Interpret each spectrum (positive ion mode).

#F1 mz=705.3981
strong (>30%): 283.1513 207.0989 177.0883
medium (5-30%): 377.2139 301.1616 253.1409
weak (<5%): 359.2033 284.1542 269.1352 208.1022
Not annotated. tR 347 s.

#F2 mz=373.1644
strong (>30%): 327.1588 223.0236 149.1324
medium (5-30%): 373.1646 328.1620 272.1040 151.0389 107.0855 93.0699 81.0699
Formula only (level 4): ion C21H25O6+; adduct uncertain. tR 360 s.
Peaks:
81.0699 C6H9+
93.0699 C7H9+
107.0855 C8H11+
149.1324 C11H17+
151.0389 C8H7O3+
223.0236 C10H7O6+
327.1588 C20H23O4+ (CH2O2 lost)
373.1646 C21H25O6+ (precursor)

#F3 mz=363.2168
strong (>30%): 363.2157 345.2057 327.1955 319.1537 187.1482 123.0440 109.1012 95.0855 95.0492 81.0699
Composition C21H31O5+; not identified further. (p = 1.00). tR 348 s.
Peaks:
81.0699 C6H9+
95.0492 C6H7O+
95.0855 C7H11+
109.1012 C8H13+
123.0440 C7H7O2+
187.1482 C14H19+
319.1537 C18H23O5+ (C3H8 lost)
327.1955 C21H27O3+ (2 H2O lost)
345.2057 C21H29O4+ (H2O lost)
363.2157 C21H31O5+ (precursor)

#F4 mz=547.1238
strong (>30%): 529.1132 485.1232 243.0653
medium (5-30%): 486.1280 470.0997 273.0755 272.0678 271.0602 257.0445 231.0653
Ion formula probably C29H23O11+. (p = 0.81). tR 351 s.
Peaks:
231.0653 C13H11O4+
243.0653 C14H11O4+
257.0445 C14H9O5+
271.0602 C15H11O5+
272.0678 C15H12O5+•
273.0755 C15H13O5+
485.1232 C28H21O8+ (CH2O3 lost)
529.1132 C29H21O10+ (H2O lost)

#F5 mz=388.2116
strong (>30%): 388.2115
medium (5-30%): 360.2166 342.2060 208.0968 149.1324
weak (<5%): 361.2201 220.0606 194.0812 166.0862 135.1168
Likely formula C22H29NO5 ([M+H]+, ion C22H30NO5+). (p = 0.82). tR 346 s.
Peaks:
135.1168 C10H15+
149.1324 C11H17+
166.0862 C9H12NO2+
194.0812 C10H12NO3+
208.0968 C11H14NO3+
220.0606 C11H10NO4+
342.2060 C21H28NO3+ (CH2O2 lost)
360.2166 C21H30NO4+ (CO lost)
388.2115 C22H30NO5+ (precursor)
Possible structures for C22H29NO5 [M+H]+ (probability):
CC1C=CC2CCCCC2C1c1cc(NCCCCC(=O)O)c(C=O)c(=O)o1 (in silico) 0.10
CC(C)C(NC1=CC(=O)C(=O)C(C=C2CCCC3CCCCC23)=C1O)C(=O)O 0.04
something else 0.86

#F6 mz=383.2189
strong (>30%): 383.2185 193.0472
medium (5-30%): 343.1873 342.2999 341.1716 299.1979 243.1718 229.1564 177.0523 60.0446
Likely formula C22H32O4 ([M+Na]+, ion C22H32NaO4+). (p = 0.92). tR 365 s.
Peaks:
177.0523 C8H10NaO3+
193.0472 C8H10NaO4+
229.1564 C14H22NaO+
243.1718 C15H24NaO+
299.1979 C18H28NaO2+ (C4H4O2 lost)
341.1716 C19H26NaO4+ (C3H6 lost)
343.1873 C19H28NaO4+ (C3H4 lost)
383.2185 C22H32NaO4+ (precursor)

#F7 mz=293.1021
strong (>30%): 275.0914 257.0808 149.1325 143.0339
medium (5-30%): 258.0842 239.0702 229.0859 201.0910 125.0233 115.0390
Level 3: C15H16O6 | [M+H]+ | Altenuene or isomer | COc1cc(O)c2c(c1)C1=CC(O)C(O)CC1(C)OC2=O. Class: Benzopyrans. tR 350 s.
Peaks:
201.0910 C13H13O2+ (C2H4O4 lost)
229.0859 C14H13O3+ (CH2O2 + H2O lost)
239.0702 C15H11O3+ (3 H2O lost)
257.0808 C15H13O4+ (2 H2O lost)
275.0914 C15H15O5+ (H2O lost)

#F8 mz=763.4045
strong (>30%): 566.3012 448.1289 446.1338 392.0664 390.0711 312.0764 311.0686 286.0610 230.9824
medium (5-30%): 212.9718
Unknown. tR 342 s.

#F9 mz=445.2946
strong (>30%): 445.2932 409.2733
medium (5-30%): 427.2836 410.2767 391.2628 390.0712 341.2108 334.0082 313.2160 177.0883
Composition C27H41O5+; not identified further. (p = 1.00). tR 346 s.
Peaks:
313.2160 C21H29O2+
341.2108 C22H29O3+
391.2628 C27H35O2+ (3 H2O lost)
409.2733 C27H37O3+ (2 H2O lost)
427.2836 C27H39O4+ (H2O lost)
445.2932 C27H41O5+ (precursor)

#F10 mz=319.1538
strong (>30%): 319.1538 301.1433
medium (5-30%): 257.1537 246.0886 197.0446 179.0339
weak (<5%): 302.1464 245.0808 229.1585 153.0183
Composition C18H23O5+; not identified further. (p = 0.99). tR 338 s.
Peaks:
153.0183 C7H5O4+
179.0339 C9H7O4+
197.0446 C9H9O5+
229.1585 C16H21O+ (C2H2O4 lost)
245.0808 C14H13O4+ (C4H10O lost)
246.0886 C14H14O4+•
257.1537 C17H21O2+ (CH2O3 lost)
301.1433 C18H21O4+ (H2O lost)
319.1538 C18H23O5+ (precursor)

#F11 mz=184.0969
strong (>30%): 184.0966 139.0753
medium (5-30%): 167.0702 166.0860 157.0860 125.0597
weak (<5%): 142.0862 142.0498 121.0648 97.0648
Composition C9H14NO3+; not identified further. (p = 1.00). tR 363 s.
Peaks:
97.0648 C6H9O+ (C3H5NO2 lost)
121.0648 C8H9O+ (CH5NO2 lost)
125.0597 C7H9O2+ (C2H5NO lost)
139.0753 C8H11O2+ (CH3NO lost)
142.0498 C6H8NO3+ (C3H6 lost)
142.0862 C7H12NO2+ (C2H2O lost)
157.0860 C8H13O3+ (HCN lost)
166.0860 C9H12NO2+ (H2O lost)
167.0702 C9H11O3+ (NH3 lost)
184.0966 C9H14NO3+ (precursor)

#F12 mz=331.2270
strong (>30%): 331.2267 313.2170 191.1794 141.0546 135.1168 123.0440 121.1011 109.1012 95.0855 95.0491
Likely formula C21H30O3 ([M+H]+, ion C21H31O3+). Likely class: Prenol lipids. (p = 0.88). tR 356 s.
Peaks:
95.0491 C6H7O+
95.0855 C7H11+
109.1012 C8H13+
123.0440 C7H7O2+
135.1168 C10H15+
141.0546 C7H9O3+
191.1794 C14H23+
313.2170 C21H29O2+ (H2O lost)
331.2267 C21H31O3+ (precursor)

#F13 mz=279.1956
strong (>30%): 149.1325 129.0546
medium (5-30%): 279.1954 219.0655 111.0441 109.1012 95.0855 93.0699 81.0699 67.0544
Composition C17H27O3+; not identified further. (p = 0.99). tR 358 s.
Peaks:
67.0544 C5H7+
81.0699 C6H9+
93.0699 C7H9+
95.0855 C7H11+
109.1012 C8H13+
111.0441 C6H7O2+
129.0546 C6H9O3+
149.1325 C11H17+
279.1954 C17H27O3+ (precursor)

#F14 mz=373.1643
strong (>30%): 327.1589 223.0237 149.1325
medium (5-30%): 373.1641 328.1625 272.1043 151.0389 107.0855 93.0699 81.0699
Precursor ion composition C21H25O6+; no structure assigned. tR 349 s.
Peaks:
81.0699 C6H9+
93.0699 C7H9+
107.0855 C8H11+
149.1325 C11H17+
151.0389 C8H7O3+
223.0237 C10H7O6+
327.1589 C20H23O4+ (CH2O2 lost)
373.1641 C21H25O6+ (precursor)

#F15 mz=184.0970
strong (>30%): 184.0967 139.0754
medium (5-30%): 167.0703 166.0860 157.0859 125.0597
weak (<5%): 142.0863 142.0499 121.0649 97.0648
Likely formula C9H13NO3 ([M+H]+, ion C9H14NO3+). (p = 0.92). tR 341 s.
Peaks:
97.0648 C6H9O+ (C3H5NO2 lost)
121.0649 C8H9O+ (CH5NO2 lost)
125.0597 C7H9O2+ (C2H5NO lost)
139.0754 C8H11O2+ (CH3NO lost)
142.0499 C6H8NO3+ (C3H6 lost)
142.0863 C7H12NO2+ (C2H2O lost)
157.0859 C8H13O3+ (HCN lost)
166.0860 C9H12NO2+ (H2O lost)
167.0703 C9H11O3+ (NH3 lost)
184.0967 C9H14NO3+ (precursor)
Possible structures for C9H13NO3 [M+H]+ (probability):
3-Aipta, CC(=O)C1=C(O)C(C(C)C)NC1=O 0.15
something else 0.85

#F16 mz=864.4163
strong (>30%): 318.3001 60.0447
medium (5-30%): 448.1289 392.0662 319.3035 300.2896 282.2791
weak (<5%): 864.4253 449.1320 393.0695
No confident match or formula. tR 353 s.

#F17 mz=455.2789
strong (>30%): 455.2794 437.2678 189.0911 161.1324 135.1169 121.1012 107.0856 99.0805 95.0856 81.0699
Composition C28H39O5+; not identified further. (p = 0.99). tR 354 s.
Peaks:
81.0699 C6H9+
95.0856 C7H11+
99.0805 C6H11O+
107.0856 C8H11+
135.1169 C10H15+
161.1324 C12H17+
189.0911 C12H13O2+
437.2678 C28H37O4+ (H2O lost)
455.2794 C28H39O5+ (precursor)

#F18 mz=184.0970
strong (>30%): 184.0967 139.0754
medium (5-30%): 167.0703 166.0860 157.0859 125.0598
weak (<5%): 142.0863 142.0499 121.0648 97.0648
Likely formula C9H13NO3 ([M+H]+, ion C9H14NO3+). (p = 0.92). tR 352 s.
Peaks:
97.0648 C6H9O+ (C3H5NO2 lost)
121.0648 C8H9O+ (CH5NO2 lost)
125.0598 C7H9O2+ (C2H5NO lost)
139.0754 C8H11O2+ (CH3NO lost)
142.0499 C6H8NO3+ (C3H6 lost)
142.0863 C7H12NO2+ (C2H2O lost)
157.0859 C8H13O3+ (HCN lost)
166.0860 C9H12NO2+ (H2O lost)
167.0703 C9H11O3+ (NH3 lost)
184.0967 C9H14NO3+ (precursor)
Possible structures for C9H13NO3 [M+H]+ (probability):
3-Aipta, CC(=O)C1=C(O)C(C(C)C)NC1=O 0.15
something else 0.85

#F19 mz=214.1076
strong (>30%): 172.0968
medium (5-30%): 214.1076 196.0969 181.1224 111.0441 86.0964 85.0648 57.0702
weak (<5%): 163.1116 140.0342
Composition C10H16NO4+; not identified further. (p = 1.00). tR 352 s.
Peaks:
57.0702 C4H9+
85.0648 C5H9O+
86.0964 C5H12N+
111.0441 C6H7O2+
140.0342 C6H6NO3+ (C4H10O lost)
172.0968 C8H14NO3+ (C2H2O lost)
196.0969 C10H14NO3+ (H2O lost)
214.1076 C10H16NO4+ (precursor)

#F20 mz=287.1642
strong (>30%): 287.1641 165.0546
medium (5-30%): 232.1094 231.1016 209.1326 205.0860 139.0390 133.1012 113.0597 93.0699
Composition C18H23O3+; not identified further. (p = 0.99). tR 339 s.
Peaks:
93.0699 C7H9+
113.0597 C6H9O2+
133.1012 C10H13+
139.0390 C7H7O3+
165.0546 C9H9O3+
205.0860 C12H13O3+ (C6H10 lost)
209.1326 C16H17+ (C2H6O3 lost)
231.1016 C14H15O3+ (C4H8 lost)
232.1094 C14H16O3+•
287.1641 C18H23O3+ (precursor)

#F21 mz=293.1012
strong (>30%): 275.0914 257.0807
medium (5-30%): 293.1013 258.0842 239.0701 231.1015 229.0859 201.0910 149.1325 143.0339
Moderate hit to Altenuene, COc1cc(O)c2c(c1)C1=CC(O)C(O)CC1(C)OC2=O; C15H16O6 as [M+H]+. The formula is firmer than the structure. Class: Organoheterocyclic compounds / Benzopyrans. tR 339 s.
Peaks:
201.0910 C13H13O2+ (C2H4O4 lost)
229.0859 C14H13O3+ (CH2O2 + H2O lost)
231.1015 C14H15O3+ (CH2O3 lost)
239.0701 C15H11O3+ (3 H2O lost)
257.0807 C15H13O4+ (2 H2O lost)
275.0914 C15H15O5+ (H2O lost)
293.1013 C15H17O6+ (precursor)

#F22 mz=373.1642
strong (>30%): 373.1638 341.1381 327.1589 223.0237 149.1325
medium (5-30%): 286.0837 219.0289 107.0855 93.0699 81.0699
Ion formula probably C21H25O6+. (p = 0.63). tR 338 s.
Peaks:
81.0699 C6H9+
93.0699 C7H9+
107.0855 C8H11+
149.1325 C11H17+
219.0289 C11H7O5+
223.0237 C10H7O6+
286.0837 C16H14O5+•
327.1589 C20H23O4+ (CH2O2 lost)
341.1381 C20H21O5+ (CH4O lost)
373.1638 C21H25O6+ (precursor)

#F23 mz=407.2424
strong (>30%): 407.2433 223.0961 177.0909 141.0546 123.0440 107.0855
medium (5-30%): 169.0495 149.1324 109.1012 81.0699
Likely formula C23H34O6 ([M+H]+, ion C23H35O6+). (p = 0.95). tR 343 s.
Peaks:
81.0699 C6H9+
107.0855 C8H11+
109.1012 C8H13+
123.0440 C7H7O2+
141.0546 C7H9O3+
149.1324 C11H17+
169.0495 C8H9O4+
177.0909 C11H13O2+
223.0961 C12H15O4+
407.2433 C23H35O6+ (precursor)

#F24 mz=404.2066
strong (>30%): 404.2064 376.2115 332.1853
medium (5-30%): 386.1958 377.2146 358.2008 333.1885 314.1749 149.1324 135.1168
Likely formula C22H29NO6 ([M+H]+, ion C22H30NO6+). (p = 0.94). tR 335 s.
Peaks:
135.1168 C10H15+
149.1324 C11H17+
314.1749 C19H24NO3+ (C3H6O3 lost)
332.1853 C19H26NO4+ (C3H4O2 lost)
358.2008 C21H28NO4+ (CH2O2 lost)
376.2115 C21H30NO5+ (CO lost)
386.1958 C22H28NO5+ (H2O lost)
404.2064 C22H30NO6+ (precursor)

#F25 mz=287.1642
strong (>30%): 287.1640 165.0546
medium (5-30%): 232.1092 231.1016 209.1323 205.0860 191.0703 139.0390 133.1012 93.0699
Composition C18H23O3+; not identified further. (p = 0.99). tR 361 s.
Peaks:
93.0699 C7H9+
133.1012 C10H13+
139.0390 C7H7O3+
165.0546 C9H9O3+
191.0703 C11H11O3+ (C7H12 lost)
205.0860 C12H13O3+ (C6H10 lost)
209.1323 C16H17+ (C2H6O3 lost)
231.1016 C14H15O3+ (C4H8 lost)
232.1092 C14H16O3+•
287.1640 C18H23O3+ (precursor)

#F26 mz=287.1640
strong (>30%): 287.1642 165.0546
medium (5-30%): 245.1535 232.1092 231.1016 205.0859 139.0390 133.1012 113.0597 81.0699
Composition C18H23O3+; not identified further. (p = 1.00). tR 350 s.
Peaks:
81.0699 C6H9+
113.0597 C6H9O2+
133.1012 C10H13+
139.0390 C7H7O3+
165.0546 C9H9O3+
205.0859 C12H13O3+ (C6H10 lost)
231.1016 C14H15O3+ (C4H8 lost)
232.1092 C14H16O3+•
245.1535 C16H21O2+ (C2H2O lost)
287.1642 C18H23O3+ (precursor)

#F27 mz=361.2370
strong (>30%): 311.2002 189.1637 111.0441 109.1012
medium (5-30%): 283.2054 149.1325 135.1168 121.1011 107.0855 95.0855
Composition C22H33O4+; not identified further. Likely class: Prenol lipids. (p = 1.00). tR 354 s.
Peaks:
95.0855 C7H11+
107.0855 C8H11+
109.1012 C8H13+
111.0441 C6H7O2+
135.1168 C10H15+
149.1325 C11H17+
189.1637 C14H21+
283.2054 C20H27O+ (C2H6O3 lost)
311.2002 C21H27O2+ (CH6O2 lost)

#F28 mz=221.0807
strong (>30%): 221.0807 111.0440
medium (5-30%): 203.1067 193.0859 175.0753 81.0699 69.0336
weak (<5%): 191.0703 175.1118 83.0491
Composition C12H13O4+; not identified further. (p = 0.99). tR 360 s.
Peaks:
69.0336 C4H5O+
81.0699 C6H9+
83.0491 C5H7O+
111.0440 C6H7O2+
175.0753 C11H11O2+ (CH2O2 lost)
191.0703 C11H11O3+ (CH2O lost)
193.0859 C11H13O3+ (CO lost)
221.0807 C12H13O4+ (precursor)

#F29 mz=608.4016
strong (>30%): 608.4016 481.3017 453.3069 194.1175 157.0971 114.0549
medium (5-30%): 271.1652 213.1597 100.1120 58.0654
Composition C31H54N5O7+; not identified further. (p = 1.00). tR 345 s.
Peaks:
58.0654 C3H8N+
100.1120 C6H14N+
114.0549 C5H8NO2+
157.0971 C7H13N2O2+
194.1175 C11H16NO2+
213.1597 C11H21N2O2+
271.1652 C13H23N2O4+
453.3069 C23H41N4O5+
481.3017 C24H41N4O6+
608.4016 C31H54N5O7+ (precursor)

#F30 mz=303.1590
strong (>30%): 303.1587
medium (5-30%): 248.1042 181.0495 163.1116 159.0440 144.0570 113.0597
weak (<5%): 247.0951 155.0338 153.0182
Composition C18H23O4+; not identified further. (p = 0.98). tR 347 s.
Peaks:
113.0597 C6H9O2+
144.0570 C10H8O+•
153.0182 C7H5O4+
155.0338 C7H7O4+
159.0440 C10H7O2+
163.1116 C11H15O+
181.0495 C9H9O4+
248.1042 C14H16O4+•
303.1587 C18H23O4+ (precursor)

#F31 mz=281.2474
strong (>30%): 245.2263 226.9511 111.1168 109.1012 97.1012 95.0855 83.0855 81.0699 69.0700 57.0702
Composition C18H33O2+; not identified further. Likely class: Fatty Acyls. (p = 1.00). tR 363 s.
Peaks:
57.0702 C4H9+
69.0700 C5H9+
81.0699 C6H9+
83.0855 C6H11+
95.0855 C7H11+
97.1012 C7H13+
109.1012 C8H13+
111.1168 C8H15+
245.2263 C18H29+ (2 H2O lost)

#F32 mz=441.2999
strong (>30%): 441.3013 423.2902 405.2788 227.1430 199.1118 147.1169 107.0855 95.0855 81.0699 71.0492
Composition C28H41O4+; not identified further. Likely class: Steroids and steroid derivatives. (p = 0.99). tR 352 s.
Peaks:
71.0492 C4H7O+
81.0699 C6H9+
95.0855 C7H11+
107.0855 C8H11+
147.1169 C11H15+
199.1118 C14H15O+
227.1430 C16H19O+
405.2788 C28H37O2+ (2 H2O lost)
423.2902 C28H39O3+ (H2O lost)
441.3013 C28H41O4+ (precursor)

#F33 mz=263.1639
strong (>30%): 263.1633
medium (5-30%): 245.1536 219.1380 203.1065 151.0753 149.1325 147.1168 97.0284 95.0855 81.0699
Composition C16H23O3+; not identified further. (p = 1.00). tR 358 s.
Peaks:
81.0699 C6H9+
95.0855 C7H11+
97.0284 C5H5O2+
147.1168 C11H15+
149.1325 C11H17+
151.0753 C9H11O2+
203.1065 C13H15O2+ (C3H8O lost)
219.1380 C14H19O2+ (C2H4O lost)
245.1536 C16H21O2+ (H2O lost)
263.1633 C16H23O3+ (precursor)

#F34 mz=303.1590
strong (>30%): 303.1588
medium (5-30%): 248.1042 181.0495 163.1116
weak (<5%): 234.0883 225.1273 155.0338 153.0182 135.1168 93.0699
Composition C18H23O4+; not identified further. (p = 0.98). tR 332 s.
Peaks:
93.0699 C7H9+
135.1168 C10H15+
153.0182 C7H5O4+
155.0338 C7H7O4+
163.1116 C11H15O+
181.0495 C9H9O4+
225.1273 C16H17O+ (C2H6O3 lost)
234.0883 C13H14O4+•
248.1042 C14H16O4+•
303.1588 C18H23O4+ (precursor)

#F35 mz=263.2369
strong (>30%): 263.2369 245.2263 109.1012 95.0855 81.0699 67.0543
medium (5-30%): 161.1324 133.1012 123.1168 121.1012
Composition C18H31O+; not identified further. Likely class: Fatty Acyls. (p = 1.00). tR 362 s.
Peaks:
67.0543 C5H7+
81.0699 C6H9+
95.0855 C7H11+
109.1012 C8H13+
123.1168 C9H15+
133.1012 C10H13+
161.1324 C12H17+
245.2263 C18H29+ (H2O lost)
263.2369 C18H31O+ (precursor)

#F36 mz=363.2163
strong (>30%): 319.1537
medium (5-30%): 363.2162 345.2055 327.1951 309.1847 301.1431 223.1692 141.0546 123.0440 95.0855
Composition C21H31O5+; not identified further. (p = 1.00). tR 336 s.
Peaks:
95.0855 C7H11+
123.0440 C7H7O2+
141.0546 C7H9O3+
223.1692 C14H23O2+
301.1431 C18H21O4+ (C3H10O lost)
309.1847 C21H25O2+ (3 H2O lost)
319.1537 C18H23O5+ (C3H8 lost)
327.1951 C21H27O3+ (2 H2O lost)
345.2055 C21H29O4+ (H2O lost)
363.2162 C21H31O5+ (precursor)

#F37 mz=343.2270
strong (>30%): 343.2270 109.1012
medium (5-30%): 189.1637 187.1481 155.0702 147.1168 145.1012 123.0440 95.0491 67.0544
Composition C22H31O3+; not identified further. Likely class: Prenol lipids. (p = 1.00). tR 335 s.
Peaks:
67.0544 C5H7+
95.0491 C6H7O+
109.1012 C8H13+
123.0440 C7H7O2+
145.1012 C11H13+
147.1168 C11H15+
155.0702 C8H11O3+
187.1481 C14H19+
189.1637 C14H21+
343.2270 C22H31O3+ (precursor)

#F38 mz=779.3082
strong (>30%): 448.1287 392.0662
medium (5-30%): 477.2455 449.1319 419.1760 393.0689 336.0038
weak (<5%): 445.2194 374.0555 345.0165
Not annotated. tR 336 s.

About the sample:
Organism: Alternaria
Acquired on: Q Exactive
Preparation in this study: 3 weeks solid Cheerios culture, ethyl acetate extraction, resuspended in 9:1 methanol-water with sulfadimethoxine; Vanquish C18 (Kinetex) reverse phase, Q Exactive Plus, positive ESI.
Extract: ethyl acetate
Material: fungal culture extract
Time: 3 weeks
Method: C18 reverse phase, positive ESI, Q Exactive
Study: Chemical and Genetic Fungal Diversity
Keywords: LCMS, ALTERNARIA
